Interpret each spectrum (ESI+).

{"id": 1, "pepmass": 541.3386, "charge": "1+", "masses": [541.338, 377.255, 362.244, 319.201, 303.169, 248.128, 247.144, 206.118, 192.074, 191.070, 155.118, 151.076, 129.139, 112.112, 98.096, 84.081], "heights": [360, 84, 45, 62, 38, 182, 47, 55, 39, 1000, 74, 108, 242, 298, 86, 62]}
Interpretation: C30H45N4O5+; most likely C30H44N4O5 as [M+H]+. No structure assigned. Retention time: 2.5 min.
Peak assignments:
  84.081 = C5H10N+
  98.096 = C6H12N+
  112.112 = C7H14N+
  129.139 = C7H17N2+
  151.076 = C9H11O2+
  155.118 = C8H15N2O+
  191.070 = C11H11O3+
  206.118 = C12H16NO2+
  247.144 = C14H19N2O2+
  248.128 = C14H18NO3+
  319.201 = C18H27N2O3+
  362.244 = C20H32N3O3+
  377.255 = C20H33N4O3+
  541.338 = C30H45N4O5+ (precursor)

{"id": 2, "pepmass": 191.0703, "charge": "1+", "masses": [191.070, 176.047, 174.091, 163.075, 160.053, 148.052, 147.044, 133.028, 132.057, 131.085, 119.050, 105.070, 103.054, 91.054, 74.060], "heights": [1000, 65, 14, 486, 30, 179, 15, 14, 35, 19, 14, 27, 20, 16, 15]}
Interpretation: Ion formula C11H11O3+; adduct and structure open. Likely class: Cinnamic acids and derivatives. Retention time: 2.6 min.
Peak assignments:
  103.054 = C8H7+
  105.070 = C8H9+
  148.052 = C9H8O2+•
  163.075 = C10H11O2+
  176.047 = C10H8O3+•
  191.070 = C11H11O3+ (precursor)

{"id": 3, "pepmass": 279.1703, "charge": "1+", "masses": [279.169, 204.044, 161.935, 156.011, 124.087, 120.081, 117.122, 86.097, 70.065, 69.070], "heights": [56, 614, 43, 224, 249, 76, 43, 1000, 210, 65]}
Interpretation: C15H23N2O3+; most likely C15H22N2O3 as [M+H]+. No structure assigned. Likely class: Carboxylic acids and derivatives. Retention time: 2.6 min.
Peak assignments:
  69.070 = C5H9+
  70.065 = C4H8N+
  86.097 = C5H12N+
  120.081 = C8H10N+
  279.169 = C15H23N2O3+ (precursor)
Chance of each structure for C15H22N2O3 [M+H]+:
  H-Ile-Phe, CCC(C)C(N)C(=O)NC(Cc1ccccc1)C(=O)O (0.16)
  H-Leu-Phe-OH, CC(C)CC(N)C(=O)NC(Cc1ccccc1)C(=O)O (0.12)
  something else (0.72)

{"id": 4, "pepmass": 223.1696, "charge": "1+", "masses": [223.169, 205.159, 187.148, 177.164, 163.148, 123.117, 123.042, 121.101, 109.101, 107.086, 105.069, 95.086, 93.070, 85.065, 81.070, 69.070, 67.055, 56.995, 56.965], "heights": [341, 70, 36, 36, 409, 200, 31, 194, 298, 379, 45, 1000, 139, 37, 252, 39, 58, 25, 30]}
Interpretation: Ion formula C14H23O2+; adduct and structure open. Retention time: 2.6 min.
Peak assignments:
  67.055 = C5H7+
  81.070 = C6H9+
  93.070 = C7H9+
  95.086 = C7H11+
  105.069 = C8H9+
  107.086 = C8H11+
  109.101 = C8H13+
  121.101 = C9H13+
  123.117 = C9H15+
  163.148 = C12H19+
  205.159 = C14H21O+
  223.169 = C14H23O2+ (precursor)

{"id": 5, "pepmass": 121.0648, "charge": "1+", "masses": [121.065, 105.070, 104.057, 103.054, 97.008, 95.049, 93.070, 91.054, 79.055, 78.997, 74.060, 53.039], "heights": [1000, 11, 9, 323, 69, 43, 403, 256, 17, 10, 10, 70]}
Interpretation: Ion formula C8H9O+; adduct and structure open. Retention time: 2.6 min.
Peak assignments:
  53.039 = C4H5+
  79.055 = C6H7+
  91.054 = C7H7+
  93.070 = C7H9+
  95.049 = C6H7O+
  103.054 = C8H7+
  121.065 = C8H9O+ (precursor)

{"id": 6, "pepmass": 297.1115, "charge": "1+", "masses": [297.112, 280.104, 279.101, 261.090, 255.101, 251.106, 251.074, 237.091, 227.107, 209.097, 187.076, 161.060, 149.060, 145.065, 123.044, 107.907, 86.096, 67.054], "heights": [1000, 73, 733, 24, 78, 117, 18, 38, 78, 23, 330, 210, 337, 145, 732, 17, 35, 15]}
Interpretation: Ion formula C18H17O4+; adduct and structure open. Retention time: 2.7 min.
Peak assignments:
  123.044 = C7H7O2+
  145.065 = C10H9O+
  149.060 = C9H9O2+
  161.060 = C10H9O2+
  187.076 = C12H11O2+
  227.107 = C15H15O2+
  237.091 = C16H13O2+
  251.106 = C17H15O2+
  255.101 = C16H15O3+
  279.101 = C18H15O3+
  297.112 = C18H17O4+ (precursor)

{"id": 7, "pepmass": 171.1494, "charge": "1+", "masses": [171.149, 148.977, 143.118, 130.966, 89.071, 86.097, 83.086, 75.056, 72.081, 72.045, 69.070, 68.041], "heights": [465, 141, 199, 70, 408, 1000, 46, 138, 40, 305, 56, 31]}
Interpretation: C9H19N2O+; most likely C9H18N2O as [M+H]+. No structure assigned. Retention time: 2.7 min.
Peak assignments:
  69.070 = C5H9+
  72.045 = C3H6NO+
  72.081 = C4H10N+
  75.056 = C2H7N2O+
  83.086 = C6H11+
  86.097 = C5H12N+
  89.071 = C3H9N2O+
  143.118 = C7H15N2O+
  171.149 = C9H19N2O+ (precursor)
Chance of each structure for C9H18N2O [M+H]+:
  3-Cyclohexyl-1,1-dimethylurea, CN(C)C(=O)NC1CCCCC1 (0.17)
  something else (0.83)

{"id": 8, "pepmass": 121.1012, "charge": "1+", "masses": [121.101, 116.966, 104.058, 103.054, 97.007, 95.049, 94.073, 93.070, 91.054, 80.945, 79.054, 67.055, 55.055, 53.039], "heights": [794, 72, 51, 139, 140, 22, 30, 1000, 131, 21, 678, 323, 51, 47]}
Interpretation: Ion formula C9H13+; adduct and structure open. Retention time: 2.7 min.
Peak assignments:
  53.039 = C4H5+
  55.055 = C4H7+
  67.055 = C5H7+
  79.054 = C6H7+
  91.054 = C7H7+
  93.070 = C7H9+
  121.101 = C9H13+ (precursor)

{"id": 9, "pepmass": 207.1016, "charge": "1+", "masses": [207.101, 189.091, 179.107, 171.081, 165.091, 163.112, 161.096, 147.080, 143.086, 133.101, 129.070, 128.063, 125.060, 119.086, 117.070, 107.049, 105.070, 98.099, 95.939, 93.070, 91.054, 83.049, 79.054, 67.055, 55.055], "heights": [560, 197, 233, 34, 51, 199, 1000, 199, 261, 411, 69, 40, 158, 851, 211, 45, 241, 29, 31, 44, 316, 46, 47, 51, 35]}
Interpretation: Ion formula C12H15O3+; adduct and structure open. Retention time: 2.7 min.
Peak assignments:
  67.055 = C5H7+
  79.054 = C6H7+
  83.049 = C5H7O+
  91.054 = C7H7+
  93.070 = C7H9+
  105.070 = C8H9+
  107.049 = C7H7O+
  117.070 = C9H9+
  119.086 = C9H11+
  125.060 = C7H9O2+
  129.070 = C10H9+
  133.101 = C10H13+
  143.086 = C11H11+
  147.080 = C10H11O+
  161.096 = C11H13O+
  163.112 = C11H15O+
  165.091 = C10H13O2+
  179.107 = C11H15O2+
  189.091 = C12H13O2+
  207.101 = C12H15O3+ (precursor)

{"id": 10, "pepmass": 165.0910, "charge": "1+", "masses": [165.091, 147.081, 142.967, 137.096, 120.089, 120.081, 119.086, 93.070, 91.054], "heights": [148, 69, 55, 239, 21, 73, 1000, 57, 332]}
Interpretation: Ion formula C10H13O2+; adduct and structure open. May be an in-source fragment. Retention time: 2.7 min.
Peak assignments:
  91.054 = C7H7+
  93.070 = C7H9+
  119.086 = C9H11+
  137.096 = C9H13O+
  147.081 = C10H11O+
  165.091 = C10H13O2+ (precursor)

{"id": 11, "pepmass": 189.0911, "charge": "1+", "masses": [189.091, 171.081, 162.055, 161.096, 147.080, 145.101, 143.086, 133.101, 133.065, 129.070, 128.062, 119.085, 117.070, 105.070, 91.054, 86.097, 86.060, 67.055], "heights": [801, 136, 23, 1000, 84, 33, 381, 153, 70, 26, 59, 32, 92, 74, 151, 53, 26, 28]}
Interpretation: Ion formula C12H13O2+; adduct and structure open. Retention time: 2.7 min.
Peak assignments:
  91.054 = C7H7+
  105.070 = C8H9+
  117.070 = C9H9+
  133.065 = C9H9O+
  133.101 = C10H13+
  143.086 = C11H11+
  147.080 = C10H11O+
  161.096 = C11H13O+
  171.081 = C12H11O+
  189.091 = C12H13O2+ (precursor)

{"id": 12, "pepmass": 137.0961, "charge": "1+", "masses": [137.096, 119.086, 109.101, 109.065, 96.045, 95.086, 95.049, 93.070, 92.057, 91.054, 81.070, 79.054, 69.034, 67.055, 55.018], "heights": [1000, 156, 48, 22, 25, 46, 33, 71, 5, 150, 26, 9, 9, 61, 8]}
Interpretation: Ion formula C9H13O+; adduct and structure open. Retention time: 2.7 min.
Peak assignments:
  55.018 = C3H3O+
  67.055 = C5H7+
  69.034 = C4H5O+
  79.054 = C6H7+
  81.070 = C6H9+
  91.054 = C7H7+
  93.070 = C7H9+
  95.049 = C6H7O+
  95.086 = C7H11+
  109.065 = C7H9O+
  109.101 = C8H13+
  119.086 = C9H11+
  137.096 = C9H13O+ (precursor)

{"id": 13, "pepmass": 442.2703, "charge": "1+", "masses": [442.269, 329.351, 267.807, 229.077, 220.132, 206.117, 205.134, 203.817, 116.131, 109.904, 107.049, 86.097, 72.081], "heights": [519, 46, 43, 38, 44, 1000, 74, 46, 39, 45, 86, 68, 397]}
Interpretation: C25H36N3O4+; most likely C25H35N3O4 as [M+H]+. No structure assigned. Likely class: Phenols. Retention time: 2.8 min.
Peak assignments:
  72.081 = C4H10N+
  86.097 = C5H12N+
  107.049 = C7H7O+
  205.134 = C12H17N2O+
  206.117 = C12H16NO2+
  220.132 = C13H18NO2+
  442.269 = C25H36N3O4+ (precursor)
Chance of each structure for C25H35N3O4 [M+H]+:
  NCCCCN(CCCNC(=O)CCc1ccc(O)cc1)C(=O)CCc1ccc(O)cc1 (in silico) (0.17)
  O=C(CCc1ccc(O)cc1)NCCCCNCCCNC(=O)CCc1ccc(O)cc1 (in silico) (0.03)
  something else (0.80)

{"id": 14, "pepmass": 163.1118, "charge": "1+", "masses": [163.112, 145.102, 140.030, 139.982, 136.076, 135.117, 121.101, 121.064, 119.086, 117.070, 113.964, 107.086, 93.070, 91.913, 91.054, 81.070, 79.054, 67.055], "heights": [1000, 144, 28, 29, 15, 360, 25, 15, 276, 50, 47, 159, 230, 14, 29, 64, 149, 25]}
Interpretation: Ion formula C11H15O+; adduct and structure open. Retention time: 2.8 min.
Peak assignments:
  67.055 = C5H7+
  79.054 = C6H7+
  81.070 = C6H9+
  91.054 = C7H7+
  93.070 = C7H9+
  107.086 = C8H11+
  117.070 = C9H9+
  119.086 = C9H11+
  121.064 = C8H9O+
  121.101 = C9H13+
  135.117 = C10H15+
  145.102 = C11H13+
  163.112 = C11H15O+ (precursor)

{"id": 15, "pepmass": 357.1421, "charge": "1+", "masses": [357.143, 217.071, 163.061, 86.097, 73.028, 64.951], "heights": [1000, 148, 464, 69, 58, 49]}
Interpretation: Ion formula C17H22N2NaO5+; adduct and structure open. Another ion of the same compound would help confirm this. Retention time: 2.9 min.
Peak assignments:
  73.028 = C3H5O2+
  86.097 = C5H12N+
  163.061 = C6H11O5+
  217.071 = C10H12NNaO3+•
  357.143 = C17H22N2NaO5+ (precursor)

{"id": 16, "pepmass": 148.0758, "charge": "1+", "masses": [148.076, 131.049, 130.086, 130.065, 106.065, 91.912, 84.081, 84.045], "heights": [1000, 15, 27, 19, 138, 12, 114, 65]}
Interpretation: Ion formula C9H10NO+; adduct and structure open. Retention time: 3.0 min.
Peak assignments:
  84.045 = C4H6NO+
  106.065 = C7H8N+
  130.065 = C9H8N+
  131.049 = C9H7O+
  148.076 = C9H10NO+ (precursor)

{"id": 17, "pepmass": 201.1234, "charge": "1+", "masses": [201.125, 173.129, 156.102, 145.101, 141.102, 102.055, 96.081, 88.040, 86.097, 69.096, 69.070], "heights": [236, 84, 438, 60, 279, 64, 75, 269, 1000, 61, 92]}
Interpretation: Ion formula C9H17N2O3+; adduct and structure open. Retention time: 3.0 min.
Peak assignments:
  69.070 = C5H9+
  86.097 = C5H12N+
  88.040 = C3H6NO2+
  96.081 = C6H10N+
  102.055 = C4H8NO2+
  141.102 = C7H13N2O+
  156.102 = C8H14NO2+
  173.129 = C8H17N2O2+
  201.125 = C9H17N2O3+ (precursor)
Chance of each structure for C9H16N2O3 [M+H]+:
  CC(C)CC1N=C(O)C(CO)N=C1O (0.11)
  Cyclo-(Ile-Ser), CCC(C)C1NC(=O)C(CO)NC1=O (0.04)
  something else (0.85)

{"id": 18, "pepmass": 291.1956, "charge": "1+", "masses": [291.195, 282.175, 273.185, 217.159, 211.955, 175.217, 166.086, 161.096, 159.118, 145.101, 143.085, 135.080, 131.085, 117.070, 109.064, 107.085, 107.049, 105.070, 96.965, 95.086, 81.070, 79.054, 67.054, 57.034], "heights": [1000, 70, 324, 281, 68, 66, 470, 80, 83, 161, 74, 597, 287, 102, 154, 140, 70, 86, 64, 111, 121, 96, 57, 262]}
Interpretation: Ion formula C18H27O3+; adduct and structure open. Retention time: 3.1 min.
Peak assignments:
  57.034 = C3H5O+
  67.054 = C5H7+
  79.054 = C6H7+
  81.070 = C6H9+
  95.086 = C7H11+
  105.070 = C8H9+
  107.049 = C7H7O+
  107.085 = C8H11+
  109.064 = C7H9O+
  117.070 = C9H9+
  131.085 = C10H11+
  135.080 = C9H11O+
  143.085 = C11H11+
  145.101 = C11H13+
  161.096 = C11H13O+
  217.159 = C15H21O+
  273.185 = C18H25O2+
  291.195 = C18H27O3+ (precursor)

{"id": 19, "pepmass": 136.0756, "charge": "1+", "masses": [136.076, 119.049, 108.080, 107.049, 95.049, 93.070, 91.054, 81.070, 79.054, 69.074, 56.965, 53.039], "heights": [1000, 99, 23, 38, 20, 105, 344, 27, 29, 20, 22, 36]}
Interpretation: Ion formula C8H10NO+; adduct and structure open. Retention time: 3.1 min.
Peak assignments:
  53.039 = C4H5+
  79.054 = C6H7+
  81.070 = C6H9+
  91.054 = C7H7+
  93.070 = C7H9+
  95.049 = C6H7O+
  107.049 = C7H7O+
  108.080 = C7H10N+
  119.049 = C8H7O+
  136.076 = C8H10NO+ (precursor)

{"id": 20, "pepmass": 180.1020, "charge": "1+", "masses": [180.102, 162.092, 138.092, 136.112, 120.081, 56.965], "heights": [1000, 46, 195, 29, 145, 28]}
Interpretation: C10H14NO2+; most likely C10H13NO2 as [M+H]+. No structure assigned. Retention time: 3.1 min.
Peak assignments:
  120.081 = C8H10N+
  136.112 = C9H14N+
  138.092 = C8H12NO+
  162.092 = C10H12NO+
  180.102 = C10H14NO2+ (precursor)
Chance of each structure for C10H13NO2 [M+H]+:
  N-[4-(2-hydroxyethyl)phenyl]acetamide, CC(=O)Nc1ccc(CCO)cc1 (0.12)
  CC(=O)c1cc(C)n2c1CCC2O (in silico) (0.03)
  something else (0.85)

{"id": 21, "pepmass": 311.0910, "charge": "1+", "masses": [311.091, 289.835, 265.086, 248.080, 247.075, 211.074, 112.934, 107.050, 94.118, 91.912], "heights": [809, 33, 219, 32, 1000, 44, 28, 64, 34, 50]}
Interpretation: C18H15O5+; most likely C18H14O5 as [M+H]+. No structure assigned. Retention time: 3.2 min.
Peak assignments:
  107.050 = C7H7O+
  211.074 = C14H11O2+
  247.075 = C17H11O2+
  265.086 = C17H13O3+
  311.091 = C18H15O5+ (precursor)

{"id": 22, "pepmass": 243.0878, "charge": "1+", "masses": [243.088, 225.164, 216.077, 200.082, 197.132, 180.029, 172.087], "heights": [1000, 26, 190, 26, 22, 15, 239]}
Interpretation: lumichrome, Cc1cc2nc3[nH]c(=O)[nH]c(=O)c3nc2cc1C; C12H10N4O2, [M+H]+. No standard was run. Likely class: Pteridines and derivatives. Retention time: 3.2 min.
Peak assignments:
  172.087 = C10H10N3+
  200.082 = C11H10N3O+
  216.077 = C11H10N3O2+
  243.088 = C12H11N4O2+ (precursor)
Chance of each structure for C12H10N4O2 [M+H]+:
  lumichrome, Cc1cc2nc3[nH]c(=O)[nH]c(=O)c3nc2cc1C (0.93)
  something else (0.07)

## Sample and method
Sample origin: Mus musculus
MS platform: Q Exactive
This injection: method: C18 reverse phase, positive mode, Q Exactive; latitude and longitude as deposited: 40.10 N, 107.25 W; material: feces; setting: chronic disruption of rhythms; treatment: heat-killed Mycobacterium vaccae immunization (vs vehicle); time: day -1; social defeat: SD; strain: C57BL/6N
Data set: ONR Primary - Stool
Repository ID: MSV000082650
